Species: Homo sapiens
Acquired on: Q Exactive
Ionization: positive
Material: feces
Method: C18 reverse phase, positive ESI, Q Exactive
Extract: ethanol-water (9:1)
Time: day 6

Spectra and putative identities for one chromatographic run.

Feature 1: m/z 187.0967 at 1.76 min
Masse 123.0806 Int. 100 C8H11O+ loss of CH2O2 + H2O
Masse 151.0757 Int. 38 C9H11O2+ loss of 2 H2O
Masse 95.0857 Int. 29 C7H11+ loss of C2H4O4
Masse 169.0862 Int. 19 C9H13O3+ loss of H2O
Masse 81.0702 Int. 16 C6H9+ loss of C3H6O4
Masse 141.0912 Int. 12 C8H13O2+ loss of CH2O2
Masse 105.0701 Int. 10 C8H9+ loss of CH6O4
Masse 124.0840 Int. 10
Masse 187.0968 Int. 9 C9H15O4+ precursor
Masse 79.0546 Int. 8 C6H7+ loss of C3H8O4
Masse 152.0790 Int. 5
Masse 97.0650 Int. 3
Masse 125.0599 Int. 2
Masse 170.0898 Int. 2
Masse 96.0890 Int. 2
Masse 133.0649 Int. 2
Annotation: Ion C9H15O4+, likely [M+H]+ of C9H14O4; structure open.

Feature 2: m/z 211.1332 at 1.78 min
Masse 99.0443 Int. 100 C5H7O2+ loss of C7H12O
Masse 95.0494 Int. 50 C6H7O+ loss of C6H12O2
Masse 169.1227 Int. 32 C10H17O2+ loss of C2H2O
Masse 149.0601 Int. 23 C9H9O2+ loss of C3H10O
Masse 153.0913 Int. 23 C9H13O2+ loss of C3H6O
Masse 109.0650 Int. 22 C7H9O+ loss of C5H10O2
Masse 135.0806 Int. 15 C9H11O+ loss of C3H8O2
Masse 105.0337 Int. 13 C7H5O+ loss of C5H14O2
Masse 151.1121 Int. 13 C10H15O+ loss of C2H4O2
Masse 71.0496 Int. 10 C4H7O+ loss of C8H12O2
Masse 93.0701 Int. 7 C7H9+ loss of C5H10O3
Masse 133.1014 Int. 7 C10H13+ loss of C2H6O3
Masse 211.1320 Int. 6 C12H19O3+ precursor
Masse 100.0475 Int. 5
Masse 95.0857 Int. 4 C7H11+ loss of C5H8O3
Masse 170.1262 Int. 4
Masse 193.1226 Int. 3
Masse 96.0527 Int. 3
Annotation: Composition C12H19O3+; not identified further.

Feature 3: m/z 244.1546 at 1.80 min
Masse 86.0967 Int. 100 C5H12N+ loss of C7H10O4
Masse 84.0447 Int. 70 C4H6NO+ loss of C8H16O3
Masse 132.1022 Int. 65 C6H14NO2+ loss of C6H8O2
Masse 197.1297 Int. 45
Masse 167.1070 Int. 22 C10H15O2+ loss of C2H7NO2
Masse 209.1175 Int. 18 C12H17O3+ loss of H2O + NH3
Masse 81.0702 Int. 17 C6H9+ loss of C6H13NO4
Masse 101.0599 Int. 12 C5H9O2+ loss of C7H13NO2
Masse 149.0966 Int. 9 C10H13O+ loss of C2H9NO3
Masse 179.1069 Int. 9 C11H15O2+ loss of CH7NO2
Masse 198.1326 Int. 8
Masse 163.1120 Int. 7 C11H15O+ loss of CH7NO3
Masse 107.0857 Int. 7 C8H11+ loss of C4H11NO4
Masse 207.1383 Int. 7
Masse 141.0661 Int. 7
Masse 133.1061 Int. 7
Masse 191.1072 Int. 7 C12H15O2+ loss of 2 H2O + NH3
Masse 151.1121 Int. 7 C10H15O+ loss of C2H7NO3
Annotation: Composition C12H22NO4+; not identified further. Likely class: Carboxylic acids and derivatives.

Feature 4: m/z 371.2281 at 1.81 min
Masse 89.0600 Int. 100 C4H9O2+
Masse 133.0862 Int. 50 C6H13O3+
Masse 177.1125 Int. 11 C8H17O4+ loss of C8H18O5
Masse 90.0632 Int. 4
Masse 87.0443 Int. 4
Masse 134.0895 Int. 4
Masse 371.2284 Int. 3 C16H35O9+ precursor
Annotation: Octaethylene glycol, OCCOCCOCCOCCOCCOCCOCCOCCO; C16H34O9, [M+H]+. No standard was run. Likely class: Organooxygen compounds.
Ranked candidates for C16H34O9 [M+H]+: Octaethylene glycol, OCCOCCOCCOCCOCCOCCOCCOCCO 92%; not listed 8%

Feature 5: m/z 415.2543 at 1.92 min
Masse 89.0599 Int. 100 C4H9O2+
Masse 133.0862 Int. 46 C6H13O3+
Masse 90.0632 Int. 27
Masse 134.0895 Int. 20
Masse 177.1125 Int. 8 C8H17O4+
Masse 178.1159 Int. 5
Masse 87.0443 Int. 5 C4H7O2+
Masse 91.0639 Int. 3
Masse 135.0907 Int. 3
Annotation: Level 3: C18H38O10 | [M+H]+ | Nonaethylene glycol or isomer | OCCOCCOCCOCCOCCOCCOCCOCCOCCO. Belongs to Organooxygen compounds.

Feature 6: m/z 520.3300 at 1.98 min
Masse 89.0600 Int. 100 C4H9O2+
Masse 133.0862 Int. 64 C6H13O3+
Masse 115.0756 Int. 20
Masse 177.1125 Int. 18 C8H17O4+
Masse 87.0443 Int. 10 C4H7O2+
Masse 459.2808 Int. 6
Masse 73.0288 Int. 5
Masse 134.0895 Int. 4
Masse 90.0633 Int. 4
Masse 71.0496 Int. 4
Masse 159.1020 Int. 4
Masse 131.0706 Int. 3 C6H11O3+
Masse 221.1390 Int. 2 C10H21O5+
Masse 283.1752 Int. 2
Annotation: undecaethylene glycol, C22H46O12, [M+NH4]+, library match (level 2). SMILES OCCOCCOCCOCCOCCOCCOCCOCCOCCOCCOCCO

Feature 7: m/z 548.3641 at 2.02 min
Masse 89.0600 Int. 100 C4H9O2+
Masse 133.0862 Int. 70 C6H13O3+
Masse 177.1125 Int. 19 C8H17O4+
Masse 87.0443 Int. 8 C4H7O2+
Masse 503.3071 Int. 6 C22H47O12+ loss of C2H7N
Masse 134.0895 Int. 4
Masse 90.0632 Int. 4
Masse 548.3647 Int. 4 C24H54NO12+ precursor
Masse 131.0705 Int. 4
Masse 221.1389 Int. 4
Annotation: Ion C24H54NO12+, likely [M+NH4]+ of C24H50O12; structure open. Likely class: Organooxygen compounds.
Ranked candidates for C24H50O12 [M+NH4]+: CCOCCOCCOCCOCCOCCOCCOCCOCCOCCOCCOCCO (in silico) 13%; not listed 87%

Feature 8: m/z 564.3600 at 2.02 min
Masse 89.0600 Int. 100 C4H9O2+
Masse 133.0862 Int. 62 C6H13O3+
Masse 177.1125 Int. 17 C8H17O4+
Masse 115.0756 Int. 13
Masse 87.0443 Int. 11 C4H7O2+
Masse 90.0633 Int. 4
Masse 503.3070 Int. 4 C22H47O12+ loss of C2H7NO
Masse 73.0289 Int. 3
Masse 134.0895 Int. 3
Masse 131.0705 Int. 3 C6H11O3+
Masse 221.1390 Int. 3 C10H21O5+
Masse 71.0496 Int. 2
Masse 159.1020 Int. 2
Annotation: Tentative: dodecaethylene glycol (C24H50O13, [M+NH4]+), OCCOCCOCCOCCOCCOCCOCCOCCOCCOCCOCCOCCO, or a close isomer. (Organic oxygen compounds > Organooxygen compounds)

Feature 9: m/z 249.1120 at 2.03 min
Masse 249.1126 Int. 100 C14H17O4+ precursor
Masse 159.0808 Int. 23 C11H11O+ loss of C3H6O3
Masse 187.0757 Int. 19 C12H11O2+ loss of C2H6O2
Masse 131.0858 Int. 11 C10H11+ loss of C4H6O4
Masse 204.0786 Int. 9 C12H12O3+•
Masse 189.0914 Int. 9 C12H13O2+ loss of C2H4O2
Masse 129.0702 Int. 7 C10H9+ loss of C4H8O4
Masse 231.1022 Int. 7 C14H15O3+ loss of H2O
Masse 161.0965 Int. 6 C11H13O+ loss of C3H4O3
Masse 157.0653 Int. 5 C11H9O+ loss of C3H8O3
Masse 171.0806 Int. 5 C12H11O+ loss of C2H6O3
Masse 221.1176 Int. 3 C13H17O3+ loss of CO
Masse 199.0755 Int. 3 C13H11O2+ loss of CH6O2
Masse 188.0795 Int. 3
Masse 216.0789 Int. 3 C13H12O3+•
Masse 145.0653 Int. 3 C10H9O+ loss of C4H8O3
Masse 143.0859 Int. 3 C11H11+ loss of C3H6O4
Masse 173.0603 Int. 3 C11H9O2+ loss of C3H8O2
Annotation: Composition C14H17O4+; not identified further.

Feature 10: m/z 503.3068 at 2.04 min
Masse 89.0600 Int. 100 C4H9O2+
Masse 133.0862 Int. 43 C6H13O3+
Masse 90.0633 Int. 22
Masse 134.0895 Int. 16
Masse 87.0443 Int. 9 C4H7O2+
Masse 177.1126 Int. 7 C8H17O4+
Masse 178.1160 Int. 4
Masse 91.0640 Int. 3
Masse 135.0906 Int. 2
Annotation: C22H46O12, seen as [M+H]+. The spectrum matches undecaethylene glycol, OCCOCCOCCOCCOCCOCCOCCOCCOCCOCCOCCO (MSI level 2). Compound class: Organooxygen compounds.

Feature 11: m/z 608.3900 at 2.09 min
Masse 89.0598 Int. 100 C4H9O2+
Masse 133.0859 Int. 47 C6H13O3+
Masse 87.0442 Int. 13 C4H7O2+
Masse 177.1122 Int. 9 C8H17O4+
Masse 90.0630 Int. 4
Masse 131.0703 Int. 3
Masse 134.0892 Int. 3
Masse 73.0651 Int. 2 C4H9O+
Annotation: C26H54O14, [M+NH4]+: HO-PEG13-OH or an isomer (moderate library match). OCCOCCOCCOCCOCCOCCOCCOCCOCCOCCOCCOCCOCCO

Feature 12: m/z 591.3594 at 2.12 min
Masse 89.0599 Int. 100 C4H9O2+
Masse 133.0861 Int. 50 C6H13O3+
Masse 87.0443 Int. 13 C4H7O2+
Masse 177.1124 Int. 11 C8H17O4+
Masse 131.0705 Int. 4 C6H11O3+
Masse 90.0631 Int. 4
Masse 134.0894 Int. 3
Annotation: [M+H]+, C26H54O14, C(COCCOCCO)OCCOCCOCCOCCOCCOCCOCCOCCOCCOCCO, HO-PEG13-OH [level 2]

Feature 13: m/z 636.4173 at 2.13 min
Masse 89.0599 Int. 100 C4H9O2+
Masse 133.0861 Int. 63 C6H13O3+
Masse 177.1124 Int. 16 C8H17O4+
Masse 87.0443 Int. 14 C4H7O2+
Masse 90.0631 Int. 4
Masse 131.0704 Int. 4
Masse 134.0895 Int. 3
Masse 175.0966 Int. 3
Masse 221.1385 Int. 2
Masse 73.0652 Int. 2
Masse 636.4169 Int. 2 C28H62NO14+ precursor
Annotation: Ion C28H62NO14+, likely [M+NH4]+ of C28H58O14; structure open. Likely class: Organooxygen compounds.
Ranked candidates for C28H58O14 [M+NH4]+: CCOCCOCCOCCOCCOCCOCCOCCOCCOCCOCCOCCOCCOCCO 19%; OCCOCCOCCOCCOCCOCCOCCCCOCCOCCOCCOCCOCCOCCO (in silico) 13%; not listed 68%

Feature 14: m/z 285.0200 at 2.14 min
Masse 156.0116 Int. 100 C6H6NO2S+ loss of C4H4ClN3
Masse 108.0445 Int. 31 C6H6NO+ loss of C4H4ClN3OS
Masse 92.0496 Int. 20 C6H6N+ loss of C4H4ClN3O2S
Masse 285.0207 Int. 15 C10H10ClN4O2S+ precursor
Masse 157.0152 Int. 7
Masse 130.0169 Int. 3 C4H5ClN3+ loss of C6H5NO2S
Masse 109.0479 Int. 2
Annotation: [M+H]+, C10H9ClN4O2S, Nc1ccc(S(=O)(=O)Nc2ccc(Cl)nn2)cc1, Sulfachloropyridazine [level 2] The isomer Sulfaclozine (Nc1ccc(S(=O)(=O)Nc2cncc(Cl)n2)cc1) fits about as well.

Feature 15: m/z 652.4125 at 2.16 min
Masse 89.0599 Int. 100 C4H9O2+
Masse 133.0862 Int. 55 C6H13O3+
Masse 87.0443 Int. 15 C4H7O2+
Masse 177.1125 Int. 13 C8H17O4+
Masse 131.0705 Int. 4 C6H11O3+
Masse 90.0632 Int. 4
Masse 134.0894 Int. 3
Masse 175.0969 Int. 3 C8H15O4+
Masse 73.0652 Int. 2 C4H9O+
Masse 221.1390 Int. 2 C10H21O5+
Annotation: C28H58O15, [M+NH4]+: HO-PEG14-OH or an isomer (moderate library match). OCCOCCOCCOCCOCCOCCOCCOCCOCCOCCOCCOCCOCCOCCO

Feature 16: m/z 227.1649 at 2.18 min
Masse 109.1013 Int. 100 C8H13+ loss of C5H10O3
Masse 151.1120 Int. 38 C10H15O+ loss of C3H8O2
Masse 127.1119 Int. 37 C8H15O+ loss of C5H8O2
Masse 123.0806 Int. 28 C8H11O+ loss of C5H12O2
Masse 209.1540 Int. 25 C13H21O2+ loss of H2O
Masse 71.0495 Int. 18 C4H7O+ loss of C9H16O2
Masse 99.0806 Int. 14 C6H11O+ loss of C7H12O2
Masse 191.1433 Int. 13 C13H19O+ loss of 2 H2O
Masse 149.1328 Int. 12 C11H17+ loss of C2H6O3
Masse 125.0963 Int. 12 C8H13O+ loss of C5H10O2
Masse 99.0442 Int. 12 C5H7O2+ loss of C8H16O
Masse 133.1013 Int. 11 C10H13+ loss of C3H10O3
Masse 173.1327 Int. 10 C13H17+ loss of 3 H2O
Masse 110.1046 Int. 10
Masse 107.0857 Int. 9 C8H11+ loss of C5H12O3
Masse 121.1013 Int. 9 C9H13+ loss of C4H10O3
Masse 93.0701 Int. 9 C7H9+ loss of C6H14O3
Masse 169.1226 Int. 8 C10H17O2+ loss of C3H6O
Annotation: Ion C13H23O3+, likely [M+H]+ of C13H22O3; structure open.
Ranked candidates for C13H22O3 [M+H]+: 6,6-dimethyl-2,5,10-undecanetrione, CC(=O)CCCC(C)(C)C(=O)CCC(C)=O 12%; not listed 88%

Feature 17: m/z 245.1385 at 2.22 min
Masse 125.0963 Int. 100 C8H13O+ loss of C4H8O4
Masse 97.1014 Int. 82 C7H13+ loss of C5H8O5
Masse 189.1124 Int. 73 C9H17O4+ loss of C3H4O
Masse 245.1385 Int. 69 C12H21O5+ precursor
Masse 227.1282 Int. 37 C12H19O4+ loss of H2O
Masse 171.1018 Int. 24 C9H15O3+ loss of C3H6O2
Masse 83.0858 Int. 23 C6H11+ loss of C6H10O5
Masse 107.0857 Int. 20 C8H11+ loss of C4H10O5
Masse 55.0548 Int. 18 C4H7+ loss of C8H14O5
Masse 57.0341 Int. 14 C3H5O+ loss of C9H16O4
Masse 67.0547 Int. 13 C5H7+ loss of C7H14O5
Masse 135.0805 Int. 10 C9H11O+ loss of C3H10O4
Masse 126.0996 Int. 8
Masse 190.1157 Int. 8
Masse 79.0546 Int. 8 C6H7+ loss of C6H14O5
Masse 153.0913 Int. 7 C9H13O2+ loss of C3H8O3
Masse 81.0702 Int. 7 C6H9+ loss of C6H12O5
Masse 69.0339 Int. 7 C4H5O+ loss of C8H16O4
Annotation: Composition C12H21O5+; not identified further.

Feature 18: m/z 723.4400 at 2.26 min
Masse 89.0599 Int. 100 C4H9O2+
Masse 133.0861 Int. 52 C6H13O3+
Masse 87.0443 Int. 20 C4H7O2+
Masse 177.1124 Int. 11 C8H17O4+
Masse 103.0392 Int. 7 C4H7O3+
Masse 131.0706 Int. 5 C6H11O3+
Masse 90.0632 Int. 3
Masse 73.0652 Int. 3
Masse 134.0895 Int. 3
Masse 175.0967 Int. 3
Masse 107.0705 Int. 3
Masse 117.0912 Int. 2
Annotation: HO-PEG16-OH, OCCOCCOCCOCCOCCOCCOCCOCCOCCOCCOCCOCCOCCOCCOCCOCCO; C32H66O17, [M+H]+. No standard was run. Likely class: Organooxygen compounds.
Ranked candidates for C32H66O17 [M+H]+: HO-PEG16-OH, OCCOCCOCCOCCOCCOCCOCCOCCOCCOCCOCCOCCOCCOCCOCCOCCO 95%; not listed 5%

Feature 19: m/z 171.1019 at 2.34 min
Masse 97.1013 Int. 100 C7H13+ loss of C2H2O3
Masse 55.0548 Int. 80 C4H7+ loss of C5H8O3
Masse 83.0858 Int. 57 C6H11+ loss of C3H4O3
Masse 125.0963 Int. 30 C8H13O+ loss of CH2O2
Masse 107.0857 Int. 23 C8H11+ loss of CH2O2 + H2O
Masse 81.0702 Int. 17 C6H9+ loss of C3H6O3
Masse 79.0545 Int. 16 C6H7+ loss of C3H8O3
Masse 67.0547 Int. 15 C5H7+ loss of C4H8O3
Masse 69.0703 Int. 13 C5H9+ loss of C4H6O3
Masse 69.0339 Int. 9 C4H5O+ loss of C5H10O2
Masse 98.1046 Int. 8
Masse 55.0184 Int. 8 C3H3O+ loss of C6H12O2
Masse 83.0494 Int. 5 C5H7O+ loss of C4H8O2
Masse 93.0701 Int. 5 C7H9+ loss of C2H6O3
Masse 84.0891 Int. 4
Masse 56.0582 Int. 4
Masse 126.0996 Int. 3
Masse 135.0806 Int. 3
Annotation: Composition C9H15O3+; not identified further.

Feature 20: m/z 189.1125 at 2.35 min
Masse 125.0963 Int. 100 C8H13O+ loss of CH2O2 + H2O
Masse 97.1014 Int. 95 C7H13+ loss of C2H4O4
Masse 189.1126 Int. 44 C9H17O4+ precursor
Masse 83.0858 Int. 31 C6H11+ loss of C3H6O4
Masse 55.0548 Int. 25 C4H7+ loss of C5H10O4
Masse 107.0857 Int. 19 C8H11+ loss of CH6O4
Masse 67.0547 Int. 10 C5H7+ loss of C4H10O4
Masse 98.1047 Int. 9
Masse 126.0995 Int. 8
Masse 81.0703 Int. 8 C6H9+ loss of C3H8O4
Masse 69.0339 Int. 8 C4H5O+ loss of C5H12O3
Masse 171.1021 Int. 7 C9H15O3+ loss of H2O
Masse 79.0545 Int. 7 C6H7+ loss of C3H10O4
Masse 135.0806 Int. 7 C9H11O+ loss of 3 H2O
Masse 153.0912 Int. 7 C9H13O2+ loss of 2 H2O
Masse 143.1071 Int. 6 C8H15O2+ loss of CH2O2
Masse 69.0702 Int. 5 C5H9+ loss of C4H8O4
Masse 93.0701 Int. 5 C7H9+ loss of C2H8O4
Annotation: Ion C9H17O4+, likely [M+H]+ of C9H16O4; structure open.
Ranked candidates for C9H16O4 [M+H]+: Azelaic acid, O=C(O)CCCCCCCC(=O)O 26%; 3-ethylheptanedioic acid, CCC(CCCC(=O)O)CC(=O)O 3%; 3,4-dimethylheptanedioic acid, CC(CCC(=O)O)C(C)CC(=O)O 3%; not listed 68%

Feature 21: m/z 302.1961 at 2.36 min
Masse 267.1593 Int. 100 C15H23O4+ loss of H2O + NH3
Masse 209.1176 Int. 81 C12H17O3+ loss of C3H11NO2
Masse 249.1487 Int. 55 C15H21O3+ loss of 2 H2O + NH3
Masse 268.1625 Int. 18
Masse 191.1069 Int. 17 C12H15O2+ loss of C3H13NO3
Masse 99.0442 Int. 17 C5H7O2+
Masse 167.1069 Int. 16 C10H15O2+ loss of C5H13NO3
Masse 163.1120 Int. 14 C11H15O+ loss of C4H13NO4
Masse 231.1384 Int. 13 C15H19O2+ loss of H9NO3
Masse 181.1225 Int. 13 C11H17O2+ loss of C4H11NO3
Masse 207.1383 Int. 12 C13H19O2+ loss of C2H9NO3
Masse 210.1211 Int. 11
Masse 189.1276 Int. 10 C13H17O+ loss of C2H11NO4
Masse 121.1013 Int. 10 C9H13+ loss of C6H15NO5
Masse 250.1520 Int. 10
Masse 85.0287 Int. 10 C4H5O2+
Masse 123.0806 Int. 10 C8H11O+ loss of C7H17NO4
Masse 141.0912 Int. 10 C8H13O2+ loss of C7H15NO3
Annotation: Ion C15H28NO5+, likely [M+NH4]+ of C15H24O5; structure open.

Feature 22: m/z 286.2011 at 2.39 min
Masse 85.0287 Int. 100 C4H5O2+
Masse 286.2013 Int. 45 C15H28NO4+ precursor
Masse 227.1283 Int. 12 C12H19O4+ loss of C3H9N
Masse 60.0813 Int. 11 C3H10N+
Masse 97.1014 Int. 5 C7H13+ loss of C8H15NO4
Masse 125.0599 Int. 5 C7H9O2+ loss of C8H19NO2
Masse 86.0320 Int. 4
Masse 269.1382 Int. 4
Masse 251.1281 Int. 4
Masse 125.0963 Int. 3
Masse 209.1178 Int. 3
Masse 144.1021 Int. 2
Annotation: Composition C15H28NO4+; not identified further. Likely class: Fatty Acyls.

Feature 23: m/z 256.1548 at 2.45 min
Masse 105.0337 Int. 100 C7H5O+ loss of C6H17NO3
Masse 89.0600 Int. 53 C4H9O2+ loss of C9H13NO2
Masse 121.0287 Int. 45 C7H5O2+ loss of C6H17NO2
Masse 149.0600 Int. 37
Masse 141.0913 Int. 32 C8H13O2+ loss of C5H9NO2
Masse 133.0862 Int. 30 C6H13O3+ loss of C7H9NO
Masse 239.1495 Int. 28
Masse 179.0707 Int. 27 C10H11O3+ loss of C3H11NO
Masse 81.0701 Int. 24 C6H9+ loss of C7H13NO4
Masse 133.1013 Int. 22 C10H13+ loss of C3H9NO4
Masse 179.1069 Int. 20 C11H15O2+ loss of C2H7NO2
Masse 239.1278 Int. 20 C13H19O4+ loss of NH3
Masse 95.0858 Int. 20 C7H11+ loss of C6H11NO4
Masse 123.0806 Int. 17 C8H11O+ loss of C5H11NO3
Masse 109.1015 Int. 17 C8H13+ loss of C5H9NO4
Masse 99.0443 Int. 17 C5H7O2+ loss of C8H15NO2
Masse 221.1180 Int. 16 C13H17O3+ loss of H2O + NH3
Masse 203.1072 Int. 15 C13H15O2+ loss of 2 H2O + NH3
Annotation: Ion C13H22NO4+, likely [M+NH4]+ of C13H18O4; structure open.

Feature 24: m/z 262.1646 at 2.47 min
Masse 227.1283 Int. 100 C12H19O4+ loss of H2O + NH3
Masse 191.1069 Int. 62 C12H15O2+ loss of H9NO3
Masse 181.1226 Int. 42 C11H17O2+ loss of CH7NO3
Masse 163.1120 Int. 31 C11H15O+ loss of CH9NO4
Masse 111.0442 Int. 26 C6H7O2+ loss of C6H17NO3
Masse 209.1175 Int. 21 C12H17O3+ loss of 2 H2O + NH3
Masse 228.1316 Int. 16
Masse 109.1014 Int. 11 C8H13+ loss of C4H11NO5
Masse 153.1277 Int. 11 C10H17O+ loss of C2H7NO4
Masse 192.1102 Int. 9
Masse 173.0964 Int. 7 C12H13O+ loss of H11NO4
Masse 135.1170 Int. 6 C10H15+ loss of C2H9NO5
Masse 67.0547 Int. 6 C5H7+ loss of C7H17NO5
Masse 182.1259 Int. 5
Masse 145.1014 Int. 5 C11H13+ loss of CH11NO5
Masse 111.0806 Int. 5 C7H11O+ loss of C5H13NO4
Masse 147.1170 Int. 5 C11H15+ loss of CH9NO5
Masse 123.1170 Int. 4 C9H15+ loss of C3H9NO5
Annotation: Ion C12H24NO5+, likely [M+NH4]+ of C12H20O5; structure open.
Ranked candidates for C12H20O5 [M+NH4]+: 4-Oxododecanedioic acid, O=C(O)CCCCCCCC(=O)CCC(=O)O 30%; 6-Oxododecanedioic acid, O=C(O)CCCCCC(=O)CCCCC(=O)O 4%; not listed 66%

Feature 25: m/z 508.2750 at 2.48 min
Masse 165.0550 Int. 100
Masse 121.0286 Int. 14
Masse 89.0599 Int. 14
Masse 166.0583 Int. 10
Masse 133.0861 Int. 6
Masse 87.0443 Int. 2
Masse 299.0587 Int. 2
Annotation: Not annotated.

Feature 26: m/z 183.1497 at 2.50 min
Masse 72.0812 Int. 100 C4H10N+ loss of C6H9NO
Masse 100.0758 Int. 12 C5H10NO+ loss of C5H9N
Masse 57.0704 Int. 11 C4H9+ loss of C6H10N2O
Masse 156.1386 Int. 11 C9H18NO+ loss of HCN
Masse 73.0844 Int. 4
Masse 113.9639 Int. 3
Annotation: Composition C10H19N2O+; not identified further.

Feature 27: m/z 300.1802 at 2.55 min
Masse 85.0286 Int. 100 C4H5O2+
Masse 227.1282 Int. 22 C12H19O4+ loss of C3H7NO
Masse 265.1435 Int. 21 C15H21O4+ loss of H2O + NH3
Masse 183.1019 Int. 18 C10H15O3+ loss of C5H11NO2
Masse 139.1119 Int. 17 C9H15O+ loss of C6H11NO4
Masse 283.1537 Int. 16 C15H23O5+ loss of NH3
Masse 89.0599 Int. 15 C4H9O2+
Masse 223.1333 Int. 14 C13H19O3+ loss of C2H7NO2
Masse 163.1120 Int. 14 C11H15O+ loss of C4H11NO4
Masse 241.1436 Int. 14 C13H21O4+ loss of C2H5NO
Masse 60.0813 Int. 12 C3H10N+
Masse 69.0703 Int. 12 C5H9+
Masse 111.1170 Int. 12 C8H15+ loss of C7H11NO5
Masse 99.0442 Int. 11 C5H7O2+
Masse 247.1331 Int. 10 C15H19O3+ loss of 2 H2O + NH3
Masse 135.1169 Int. 9 C10H15+ loss of C5H11NO5
Masse 81.0702 Int. 9 C6H9+
Masse 95.0857 Int. 8 C7H11+
Annotation: acylcarnitine; CAR 8:2;O; C15H25NO5; [M+H]+.

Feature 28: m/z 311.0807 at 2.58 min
Masse 311.0805 Int. 100 C12H15N4O4S+ precursor
Masse 156.0770 Int. 72 C6H10N3O2+ loss of C6H5NO2S
Masse 156.0116 Int. 67 C6H6NO2S+ loss of C6H9N3O2
Masse 108.0445 Int. 31 C6H6NO+
Masse 92.0496 Int. 19 C6H6N+
Masse 245.1035 Int. 18 C12H13N4O2+ loss of H2O2S
Masse 218.0234 Int. 11 C6H8N3O4S+ loss of C6H7N
Masse 157.0810 Int. 5
Masse 155.0691 Int. 5
Masse 157.0150 Int. 4
Masse 173.0585 Int. 3
Masse 154.0613 Int. 3 C6H8N3O2+ loss of C6H7NO2S
Masse 230.0801 Int. 2
Masse 246.1072 Int. 2
Masse 127.0503 Int. 2 C5H7N2O2+ loss of C7H8N2O2S
Masse 68.0499 Int. 2
Masse 109.0479 Int. 2
Masse 110.0601 Int. 2 C6H8NO+
Annotation: Neutral formula C12H14N4O4S ([M+H]+); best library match Sulfadimethoxine, SMILES COc1cc(NS(=O)(=O)c2ccc(N)cc2)nc(OC)n1. Ambiguous: Sulfadoxine (COc1ncnc(NS(=O)(=O)c2ccc(N)cc2)c1OC) fits too.

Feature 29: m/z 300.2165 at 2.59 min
Masse 85.0286 Int. 100 C4H5O2+
Masse 89.0599 Int. 58
Masse 265.1434 Int. 45
Masse 300.2172 Int. 43 C16H30NO4+ precursor
Masse 133.0861 Int. 28
Masse 283.2416 Int. 25
Masse 81.0701 Int. 24 C6H9+
Masse 283.1772 Int. 22
Masse 99.0442 Int. 19 C5H7O2+
Masse 139.1119 Int. 18 C9H15O+ loss of C7H15NO3
Masse 149.0600 Int. 17 C9H9O2+ loss of C7H21NO2
Masse 95.0857 Int. 16 C7H11+
Masse 241.1435 Int. 15 C13H21O4+ loss of C3H9N
Masse 121.1012 Int. 13 C9H13+ loss of C7H17NO4
Masse 183.1021 Int. 13 C10H15O3+ loss of C6H15NO
Masse 93.0701 Int. 13 C7H9+
Masse 107.0856 Int. 13 C8H11+ loss of C8H19NO4
Masse 69.0703 Int. 12 C5H9+
Annotation: Level 3: CAR 9:1 | C16H29NO4 | [M+H]+.
